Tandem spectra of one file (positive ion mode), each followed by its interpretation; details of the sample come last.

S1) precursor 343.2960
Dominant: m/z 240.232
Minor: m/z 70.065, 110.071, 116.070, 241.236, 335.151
Fragment formulas: 240.232 C15H30NO+, 116.070 C5H10NO2+, 70.065 C4H8N+. Ion formula C19H39N2O3+; adduct and structure open. Likely class: Carboxylic acids and derivatives. (p = 1.00). Observed at 9.0 min.

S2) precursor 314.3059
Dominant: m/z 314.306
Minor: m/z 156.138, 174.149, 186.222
Likely formula C19H40NO2 ([M]+, ion C19H40NO2+). (p = 0.92). Observed at 9.0 min.
Chance of each structure for C19H40NO2 [M]+: CCCCCCCCCC[N+](C)(C)CCCCCCC(=O)O (in silico) 0.21; something else 0.79

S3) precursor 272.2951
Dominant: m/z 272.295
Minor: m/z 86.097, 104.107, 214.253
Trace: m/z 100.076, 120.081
Assigned ions: 214.253 C14H32N+, 86.097 C5H12N+. Ion formula C17H38NO+; adduct and structure open. (p = 1.00). Observed at 9.7 min.

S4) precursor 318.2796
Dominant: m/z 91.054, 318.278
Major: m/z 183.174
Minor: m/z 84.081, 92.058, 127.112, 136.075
Fragments: 183.174 C12H23O+, 136.075 C8H10NO+, 127.112 C8H15O+, 91.054 C7H7+, 84.081 C5H10N+. Ion formula C21H36NO+; adduct and structure open. (p = 1.00). Observed at 9.1 min.

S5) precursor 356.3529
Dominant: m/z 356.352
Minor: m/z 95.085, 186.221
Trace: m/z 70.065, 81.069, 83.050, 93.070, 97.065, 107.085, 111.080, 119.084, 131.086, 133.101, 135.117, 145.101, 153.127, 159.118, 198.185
Assigned ions: 198.185 C12H24NO+, 186.221 C12H28N+, 95.085 C7H11+, 83.050 C5H7O+. Ion formula C22H46NO2+; adduct and structure open. (p = 0.92). Observed at 9.0 min.
Chance of each structure for C22H46NO2 [M]+: CCCCCCCCCC[N+](C)(C)CCCCCCCCCC(=O)O (in silico) 0.15; something else 0.85

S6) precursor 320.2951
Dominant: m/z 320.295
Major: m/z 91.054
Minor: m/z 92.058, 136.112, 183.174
Assigned ions: 183.174 C12H23O+, 136.112 C9H14N+, 91.054 C7H7+. Ion formula C21H38NO+; adduct and structure open. (p = 0.97). Observed at 9.2 min.

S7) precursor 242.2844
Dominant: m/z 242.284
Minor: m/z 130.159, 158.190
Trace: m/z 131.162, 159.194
Fragments: 158.190 C10H24N+, 130.159 C8H20N+. Ion formula C16H36N+; adduct and structure open. (p = 1.00). Observed at 9.5 min.

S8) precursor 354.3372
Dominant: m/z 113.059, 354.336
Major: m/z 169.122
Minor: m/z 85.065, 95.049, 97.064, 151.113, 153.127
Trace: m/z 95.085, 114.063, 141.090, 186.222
Assigned ions: 169.122 C10H17O2+, 151.113 C10H15O+, 113.059 C6H9O2+, 97.064 C6H9O+, 95.049 C6H7O+, 85.065 C5H9O+. Ion formula C22H44NO2+; adduct and structure open. (p = 0.99). Observed at 9.7 min.

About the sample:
Acquired on: impact
Sample metadata: run type: blank
Title: Burkholderia trimethoprim LB
